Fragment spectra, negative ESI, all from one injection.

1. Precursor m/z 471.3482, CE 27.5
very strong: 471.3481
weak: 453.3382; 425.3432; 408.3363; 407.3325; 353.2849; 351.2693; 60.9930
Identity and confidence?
Composition C30H47O4-; not identified further. Likely class: Prenol lipids.
Peak formulas, by exact mass: 471.3481 = C30H47O4- (precursor) | 453.3382 = C30H45O3- loss of H2O | 425.3432 = C29H45O2- loss of CH2O2 | 407.3325 = C29H43O- loss of CH2O2 + H2O | 353.2849 = C25H37O- | 351.2693 = C25H35O- | 60.9930 = CHO3-

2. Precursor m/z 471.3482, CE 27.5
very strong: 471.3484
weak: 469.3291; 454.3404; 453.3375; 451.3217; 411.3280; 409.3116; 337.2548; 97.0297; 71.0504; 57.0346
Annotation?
Composition C30H47O4-; not identified further.
Peak formulas, by exact mass: 471.3484 = C30H47O4- (precursor) | 453.3375 = C30H45O3- loss of H2O | 411.3280 = C28H43O2- loss of C2H4O2 | 409.3116 = C28H41O2- loss of C2H6O2 | 337.2548 = C24H33O- | 97.0297 = C5H5O2- | 71.0504 = C4H7O- | 57.0346 = C3H5O-

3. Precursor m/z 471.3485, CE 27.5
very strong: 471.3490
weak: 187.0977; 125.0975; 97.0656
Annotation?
Composition C30H47O4-; not identified further.
Peak formulas, by exact mass: 471.3490 = C30H47O4- (precursor) | 187.0977 = C9H15O4- | 125.0975 = C8H13O- | 97.0656 = C6H9O-

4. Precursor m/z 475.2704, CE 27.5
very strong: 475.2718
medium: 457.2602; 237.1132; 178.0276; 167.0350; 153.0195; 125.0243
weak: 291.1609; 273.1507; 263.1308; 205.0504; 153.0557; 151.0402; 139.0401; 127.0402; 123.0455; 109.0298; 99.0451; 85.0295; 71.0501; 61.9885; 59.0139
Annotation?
Composition C27H39O7-; not identified further.
Peak formulas, by exact mass: 475.2718 = C27H39O7- (precursor) | 457.2602 = C27H37O6- loss of H2O | 291.1609 = C17H23O4- | 273.1507 = C17H21O3- | 237.1132 = C13H17O4- | 205.0504 = C11H9O4- | 178.0276 = C9H6O4-• | 167.0350 = C8H7O4- | 153.0557 = C8H9O3- | 153.0195 = C7H5O4- | 151.0402 = C8H7O3- | 139.0401 = C7H7O3- | 127.0402 = C6H7O3- | 125.0243 = C6H5O3- | 123.0455 = C7H7O2- | 109.0298 = C6H5O2- | 99.0451 = C5H7O2- | 85.0295 = C4H5O2- | 71.0501 = C4H7O- | 59.0139 = C2H3O2-

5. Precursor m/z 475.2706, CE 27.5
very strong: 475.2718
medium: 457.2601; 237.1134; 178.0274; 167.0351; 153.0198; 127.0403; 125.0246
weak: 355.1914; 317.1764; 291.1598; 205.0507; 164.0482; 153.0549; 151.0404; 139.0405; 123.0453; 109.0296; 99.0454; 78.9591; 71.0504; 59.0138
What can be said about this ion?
C27H39O7-; most likely C27H40O7 as [M-H]-. No structure assigned.
Peak formulas, by exact mass: 475.2718 = C27H39O7- (precursor) | 457.2601 = C27H37O6- loss of H2O | 355.1914 = C22H27O4- | 317.1764 = C19H25O4- | 291.1598 = C17H23O4- | 237.1134 = C13H17O4- | 205.0507 = C11H9O4- | 178.0274 = C9H6O4-• | 167.0351 = C8H7O4- | 164.0482 = C9H8O3-• | 153.0198 = C7H5O4- | 151.0404 = C8H7O3- | 139.0405 = C7H7O3- | 127.0403 = C6H7O3- | 125.0246 = C6H5O3- | 123.0453 = C7H7O2- | 109.0296 = C6H5O2- | 99.0454 = C5H7O2- | 71.0504 = C4H7O- | 59.0138 = C2H3O2-

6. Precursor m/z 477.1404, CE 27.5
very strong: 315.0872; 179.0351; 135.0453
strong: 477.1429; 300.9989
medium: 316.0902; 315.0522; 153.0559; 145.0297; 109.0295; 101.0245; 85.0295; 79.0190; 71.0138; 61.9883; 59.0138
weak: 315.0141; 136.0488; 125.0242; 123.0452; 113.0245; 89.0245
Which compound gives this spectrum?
Composition C23H25O11-; not identified further. Likely class: Flavonoids.
Peak formulas, by exact mass: 477.1429 = C23H25O11- (precursor) | 315.0872 = C17H15O6- | 315.0522 = C16H11O7- | 179.0351 = C9H7O4- | 153.0559 = C8H9O3- | 145.0297 = C9H5O2- | 135.0453 = C8H7O2- | 125.0242 = C6H5O3- | 123.0452 = C7H7O2- | 113.0245 = C5H5O3- | 109.0295 = C6H5O2- | 101.0245 = C4H5O3- | 89.0245 = C3H5O3- | 85.0295 = C4H5O2- | 79.0190 = C5H3O- | 71.0138 = C3H3O2- | 59.0138 = C2H3O2-

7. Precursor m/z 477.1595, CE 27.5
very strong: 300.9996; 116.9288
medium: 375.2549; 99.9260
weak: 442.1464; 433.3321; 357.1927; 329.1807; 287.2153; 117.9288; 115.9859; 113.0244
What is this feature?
No annotation.

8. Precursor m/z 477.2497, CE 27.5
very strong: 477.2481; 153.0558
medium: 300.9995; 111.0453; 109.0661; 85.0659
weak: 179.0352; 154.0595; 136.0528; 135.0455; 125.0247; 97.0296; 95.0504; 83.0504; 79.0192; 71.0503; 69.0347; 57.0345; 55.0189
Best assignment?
Composition C26H37O8-; not identified further.
Peak formulas, by exact mass: 477.2481 = C26H37O8- (precursor) | 153.0558 = C8H9O3- | 111.0453 = C6H7O2- | 109.0661 = C7H9O- | 97.0296 = C5H5O2- | 95.0504 = C6H7O- | 85.0659 = C5H9O-

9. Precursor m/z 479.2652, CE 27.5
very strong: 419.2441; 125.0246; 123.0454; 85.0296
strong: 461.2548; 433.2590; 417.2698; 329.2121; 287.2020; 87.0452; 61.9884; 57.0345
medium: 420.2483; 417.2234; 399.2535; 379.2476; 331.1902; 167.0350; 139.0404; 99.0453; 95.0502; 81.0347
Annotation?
Composition C26H39O8-; not identified further.
Peak formulas, by exact mass: 461.2548 = C26H37O7- loss of H2O | 419.2441 = C24H35O6- loss of C2H4O2 | 329.2121 = C21H29O3- | 287.2020 = C19H27O2- | 167.0350 = C8H7O4- | 139.0404 = C7H7O3- | 125.0246 = C6H5O3- | 123.0454 = C7H7O2- | 99.0453 = C5H7O2- | 95.0502 = C6H7O- | 87.0452 = C4H7O2- | 85.0296 = C4H5O2- | 81.0347 = C5H5O- | 57.0345 = C3H5O-

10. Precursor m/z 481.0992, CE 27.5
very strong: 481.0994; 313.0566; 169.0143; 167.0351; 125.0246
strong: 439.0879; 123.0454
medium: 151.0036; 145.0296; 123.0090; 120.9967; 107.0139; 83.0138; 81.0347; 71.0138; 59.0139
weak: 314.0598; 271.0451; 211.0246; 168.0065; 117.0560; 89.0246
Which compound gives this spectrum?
Composition C21H21O13-; not identified further. Likely class: Tannins.
Peak formulas, by exact mass: 481.0994 = C21H21O13- (precursor) | 439.0879 = C19H19O12- loss of C2H2O | 313.0566 = C13H13O9- | 211.0246 = C9H7O6- | 169.0143 = C7H5O5- | 167.0351 = C8H7O4- | 145.0296 = C9H5O2- | 125.0246 = C6H5O3- | 123.0454 = C7H7O2- | 117.0560 = C5H9O3- | 89.0246 = C3H5O3- | 83.0138 = C4H3O2- | 81.0347 = C5H5O- | 71.0138 = C3H3O2- | 59.0139 = C2H3O2-

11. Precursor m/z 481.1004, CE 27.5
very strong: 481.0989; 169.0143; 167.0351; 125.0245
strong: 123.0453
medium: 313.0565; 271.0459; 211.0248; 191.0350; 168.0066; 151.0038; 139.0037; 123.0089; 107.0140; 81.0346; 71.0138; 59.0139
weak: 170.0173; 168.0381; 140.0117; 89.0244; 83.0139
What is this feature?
Composition C21H21O13-; not identified further.
Peak formulas, by exact mass: 481.0989 = C21H21O13- (precursor) | 313.0565 = C13H13O9- | 271.0459 = C11H11O8- | 211.0248 = C9H7O6- | 191.0350 = C10H7O4- | 169.0143 = C7H5O5- | 167.0351 = C8H7O4- | 125.0245 = C6H5O3- | 123.0453 = C7H7O2- | 83.0139 = C4H3O2- | 81.0346 = C5H5O- | 71.0138 = C3H3O2- | 59.0139 = C2H3O2-

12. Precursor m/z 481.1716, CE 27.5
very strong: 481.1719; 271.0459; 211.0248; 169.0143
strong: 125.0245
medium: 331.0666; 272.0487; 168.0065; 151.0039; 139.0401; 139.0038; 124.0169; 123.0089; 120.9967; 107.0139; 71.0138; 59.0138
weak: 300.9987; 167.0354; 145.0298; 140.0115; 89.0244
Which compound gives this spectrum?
C23H29O11-; most likely C23H30O11 as [M-H]-. No structure assigned.
Peak formulas, by exact mass: 481.1719 = C23H29O11- (precursor) | 271.0459 = C11H11O8- | 211.0248 = C9H7O6- | 169.0143 = C7H5O5- | 168.0065 = C7H4O5-• | 167.0354 = C8H7O4- | 145.0298 = C9H5O2- | 139.0401 = C7H7O3- | 125.0245 = C6H5O3- | 89.0244 = C3H5O3- | 71.0138 = C3H3O2- | 59.0138 = C2H3O2-

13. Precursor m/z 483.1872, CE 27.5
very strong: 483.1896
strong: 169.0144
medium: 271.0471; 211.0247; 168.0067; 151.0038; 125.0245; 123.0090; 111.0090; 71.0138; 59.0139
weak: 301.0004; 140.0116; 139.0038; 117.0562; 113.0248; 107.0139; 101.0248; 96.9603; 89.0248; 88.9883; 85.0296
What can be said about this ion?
C23H31O11-; most likely C23H32O11 as [M-H]-. No structure assigned.
Candidates for C23H32O11 [M-H]-, with the chance of each: CC(C)(O)C1CC=C(COC2OC(COC(=O)c3cc(O)c(O)c(O)c3)C(O)C(O)C2O)CC1 (10%) | CC1(C)OC2(C)CCC1CC2OC1OC(COC(=O)c2cc(O)c(O)c(O)c2)C(O)C(O)C1O (6%) | other (84%)
Peak formulas, by exact mass: 483.1896 = C23H31O11- (precursor) | 271.0471 = C11H11O8- | 211.0247 = C9H7O6- | 169.0144 = C7H5O5- | 168.0067 = C7H4O5-• | 140.0116 = C6H4O4-• | 125.0245 = C6H5O3- | 117.0562 = C5H9O3- | 113.0248 = C5H5O3- | 111.0090 = C5H3O3- | 101.0248 = C4H5O3- | 89.0248 = C3H5O3- | 88.9883 = C2HO4- | 85.0296 = C4H5O2- | 71.0138 = C3H3O2- | 59.0139 = C2H3O2-

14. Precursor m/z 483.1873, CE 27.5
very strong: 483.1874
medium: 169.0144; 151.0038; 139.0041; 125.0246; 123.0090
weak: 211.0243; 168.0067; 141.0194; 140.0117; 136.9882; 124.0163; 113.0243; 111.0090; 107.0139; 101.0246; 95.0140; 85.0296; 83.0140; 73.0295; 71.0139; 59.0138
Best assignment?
C23H31O11-; most likely C23H32O11 as [M-H]-. No structure assigned.
Candidates for C23H32O11 [M-H]-, with the chance of each: CC(C)(O)C1CC=C(COC2OC(COC(=O)c3cc(O)c(O)c(O)c3)C(O)C(O)C2O)CC1 (10%) | CC1(C)OC2(C)CCC1CC2OC1OC(COC(=O)c2cc(O)c(O)c(O)c2)C(O)C(O)C1O (6%) | other (84%)
Peak formulas, by exact mass: 483.1874 = C23H31O11- (precursor) | 211.0243 = C9H7O6- | 169.0144 = C7H5O5- | 168.0067 = C7H4O5-• | 141.0194 = C6H5O4- | 140.0117 = C6H4O4-• | 125.0246 = C6H5O3- | 113.0243 = C5H5O3- | 111.0090 = C5H3O3- | 101.0246 = C4H5O3- | 95.0140 = C5H3O2- | 85.0296 = C4H5O2- | 83.0140 = C4H3O2- | 73.0295 = C3H5O2- | 71.0139 = C3H3O2- | 59.0138 = C2H3O2-

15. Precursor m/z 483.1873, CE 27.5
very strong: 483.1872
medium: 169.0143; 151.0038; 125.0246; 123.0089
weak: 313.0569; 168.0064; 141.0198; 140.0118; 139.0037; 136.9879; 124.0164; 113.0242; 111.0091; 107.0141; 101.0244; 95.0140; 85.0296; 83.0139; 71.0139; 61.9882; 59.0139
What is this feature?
C23H31O11-; most likely C23H32O11 as [M-H]-. No structure assigned.
Candidates for C23H32O11 [M-H]-, with the chance of each: CC(C)(O)C1CC=C(COC2OC(COC(=O)c3cc(O)c(O)c(O)c3)C(O)C(O)C2O)CC1 (10%) | CC1(C)OC2(C)CCC1CC2OC1OC(COC(=O)c2cc(O)c(O)c(O)c2)C(O)C(O)C1O (6%) | other (84%)
Peak formulas, by exact mass: 483.1872 = C23H31O11- (precursor) | 313.0569 = C13H13O9- | 169.0143 = C7H5O5- | 168.0064 = C7H4O5-• | 141.0198 = C6H5O4- | 140.0118 = C6H4O4-• | 125.0246 = C6H5O3- | 113.0242 = C5H5O3- | 111.0091 = C5H3O3- | 101.0244 = C4H5O3- | 95.0140 = C5H3O2- | 85.0296 = C4H5O2- | 83.0139 = C4H3O2- | 71.0139 = C3H3O2- | 59.0139 = C2H3O2-

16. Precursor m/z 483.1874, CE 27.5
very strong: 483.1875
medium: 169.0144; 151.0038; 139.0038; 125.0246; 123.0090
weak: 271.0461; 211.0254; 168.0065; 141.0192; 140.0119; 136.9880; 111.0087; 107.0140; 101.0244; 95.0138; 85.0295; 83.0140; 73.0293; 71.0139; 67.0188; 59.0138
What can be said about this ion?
C23H31O11-; most likely C23H32O11 as [M-H]-. No structure assigned.
Candidates for C23H32O11 [M-H]-, with the chance of each: CC(C)(O)C1CC=C(COC2OC(COC(=O)c3cc(O)c(O)c(O)c3)C(O)C(O)C2O)CC1 (10%) | CC1(C)OC2(C)CCC1CC2OC1OC(COC(=O)c2cc(O)c(O)c(O)c2)C(O)C(O)C1O (6%) | other (84%)
Peak formulas, by exact mass: 483.1875 = C23H31O11- (precursor) | 271.0461 = C11H11O8- | 211.0254 = C9H7O6- | 169.0144 = C7H5O5- | 168.0065 = C7H4O5-• | 141.0192 = C6H5O4- | 140.0119 = C6H4O4-• | 125.0246 = C6H5O3- | 111.0087 = C5H3O3- | 101.0244 = C4H5O3- | 95.0138 = C5H3O2- | 85.0295 = C4H5O2- | 83.0140 = C4H3O2- | 73.0293 = C3H5O2- | 71.0139 = C3H3O2- | 67.0188 = C4H3O- | 59.0138 = C2H3O2-

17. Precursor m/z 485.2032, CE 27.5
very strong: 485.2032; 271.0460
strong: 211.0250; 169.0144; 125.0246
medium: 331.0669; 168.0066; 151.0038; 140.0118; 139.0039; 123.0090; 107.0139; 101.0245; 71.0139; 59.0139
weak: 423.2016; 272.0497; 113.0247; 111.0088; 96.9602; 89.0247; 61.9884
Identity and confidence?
C23H33O11-; most likely C23H34O11 as [M-H]-. No structure assigned.
Peak formulas, by exact mass: 485.2032 = C23H33O11- (precursor) | 331.0669 = C13H15O10- | 271.0460 = C11H11O8- | 211.0250 = C9H7O6- | 169.0144 = C7H5O5- | 168.0066 = C7H4O5-• | 125.0246 = C6H5O3- | 113.0247 = C5H5O3- | 111.0088 = C5H3O3- | 101.0245 = C4H5O3- | 89.0247 = C3H5O3- | 71.0139 = C3H3O2- | 59.0139 = C2H3O2-

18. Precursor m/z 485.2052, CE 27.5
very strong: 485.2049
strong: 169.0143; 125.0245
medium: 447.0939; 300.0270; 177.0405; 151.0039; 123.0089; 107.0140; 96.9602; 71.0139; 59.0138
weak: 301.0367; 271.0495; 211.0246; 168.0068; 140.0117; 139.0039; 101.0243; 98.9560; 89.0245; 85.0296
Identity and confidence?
C23H33O11-; most likely C23H34O11 as [M-H]-. No structure assigned.
Peak formulas, by exact mass: 485.2049 = C23H33O11- (precursor) | 211.0246 = C9H7O6- | 177.0405 = C6H9O6- | 169.0143 = C7H5O5- | 125.0245 = C6H5O3- | 101.0243 = C4H5O3- | 89.0245 = C3H5O3- | 85.0296 = C4H5O2- | 71.0139 = C3H3O2- | 59.0138 = C2H3O2-

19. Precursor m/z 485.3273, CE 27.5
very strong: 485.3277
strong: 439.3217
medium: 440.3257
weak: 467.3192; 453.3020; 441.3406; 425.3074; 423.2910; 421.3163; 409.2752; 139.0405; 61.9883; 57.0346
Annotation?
Composition C30H45O5-; not identified further.
Peak formulas, by exact mass: 485.3277 = C30H45O5- (precursor) | 439.3217 = C29H43O3- loss of CH2O2 | 423.2910 = C28H39O3- loss of C2H6O2 | 409.2752 = C27H37O3- loss of C3H8O2

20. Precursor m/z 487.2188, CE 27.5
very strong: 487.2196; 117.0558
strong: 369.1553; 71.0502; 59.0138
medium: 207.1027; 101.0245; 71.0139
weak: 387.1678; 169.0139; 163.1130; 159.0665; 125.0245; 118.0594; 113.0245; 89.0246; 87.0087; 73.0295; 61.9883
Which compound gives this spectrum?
Composition C23H35O11-; not identified further.
Peak formulas, by exact mass: 487.2196 = C23H35O11- (precursor) | 369.1553 = C18H25O8- | 207.1027 = C12H15O3- | 117.0558 = C5H9O3- | 101.0245 = C4H5O3- | 71.0502 = C4H7O- | 71.0139 = C3H3O2- | 59.0138 = C2H3O2-

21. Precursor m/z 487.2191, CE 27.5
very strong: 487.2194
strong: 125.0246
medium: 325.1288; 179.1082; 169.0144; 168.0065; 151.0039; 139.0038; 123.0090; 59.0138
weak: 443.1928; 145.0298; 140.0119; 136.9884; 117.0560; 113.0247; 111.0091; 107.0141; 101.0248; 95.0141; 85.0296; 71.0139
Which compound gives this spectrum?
C23H35O11-; most likely C23H36O11 as [M-H]-. No structure assigned.
Peak formulas, by exact mass: 487.2194 = C23H35O11- (precursor) | 443.1928 = C21H31O10- loss of C2H4O | 179.1082 = C11H15O2- | 169.0144 = C7H5O5- | 168.0065 = C7H4O5-• | 145.0298 = C9H5O2- | 140.0119 = C6H4O4-• | 125.0246 = C6H5O3- | 117.0560 = C5H9O3- | 113.0247 = C5H5O3- | 111.0091 = C5H3O3- | 101.0248 = C4H5O3- | 95.0141 = C5H3O2- | 85.0296 = C4H5O2- | 71.0139 = C3H3O2- | 59.0138 = C2H3O2-

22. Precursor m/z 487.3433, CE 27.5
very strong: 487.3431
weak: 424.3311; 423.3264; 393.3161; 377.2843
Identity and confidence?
Composition C30H47O5-; not identified further. Likely class: Prenol lipids.
Peak formulas, by exact mass: 487.3431 = C30H47O5- (precursor) | 423.3264 = C29H43O2- loss of CH2O2 + H2O | 393.3161 = C28H41O- loss of C2H6O4

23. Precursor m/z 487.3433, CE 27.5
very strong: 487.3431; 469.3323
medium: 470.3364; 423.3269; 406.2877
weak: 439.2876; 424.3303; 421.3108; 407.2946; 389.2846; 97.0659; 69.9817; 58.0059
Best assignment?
Composition C30H47O5-; not identified further.
Peak formulas, by exact mass: 487.3431 = C30H47O5- (precursor) | 469.3323 = C30H45O4- loss of H2O | 423.3269 = C29H43O2- loss of CH2O2 + H2O | 421.3108 = C29H41O2- loss of CH6O3 | 389.2846 = C28H37O- loss of C2H10O4

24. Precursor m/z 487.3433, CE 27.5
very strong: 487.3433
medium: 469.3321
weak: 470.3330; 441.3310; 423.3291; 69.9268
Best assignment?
Composition C30H47O5-; not identified further. Likely class: Prenol lipids.
Peak formulas, by exact mass: 487.3433 = C30H47O5- (precursor) | 469.3321 = C30H45O4- loss of H2O

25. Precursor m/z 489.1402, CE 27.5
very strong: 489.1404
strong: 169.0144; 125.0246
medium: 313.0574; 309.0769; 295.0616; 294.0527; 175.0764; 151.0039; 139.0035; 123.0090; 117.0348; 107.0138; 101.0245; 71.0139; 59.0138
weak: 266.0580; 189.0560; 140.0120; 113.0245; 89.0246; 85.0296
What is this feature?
C24H25O11-; most likely C24H26O11 as [M-H]-. No structure assigned.
Peak formulas, by exact mass: 489.1404 = C24H25O11- (precursor) | 313.0574 = C13H13O9- | 309.0769 = C18H13O5- | 295.0616 = C17H11O5- | 266.0580 = C16H10O4-• | 189.0560 = C11H9O3- | 175.0764 = C11H11O2- | 169.0144 = C7H5O5- | 140.0120 = C6H4O4-• | 125.0246 = C6H5O3- | 117.0348 = C8H5O- | 113.0245 = C5H5O3- | 101.0245 = C4H5O3- | 89.0246 = C3H5O3- | 85.0296 = C4H5O2- | 71.0139 = C3H3O2- | 59.0138 = C2H3O2-

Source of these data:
Species named by the depositors: Syzygium hancei
Mass spectrometer: Q Exactive
Project: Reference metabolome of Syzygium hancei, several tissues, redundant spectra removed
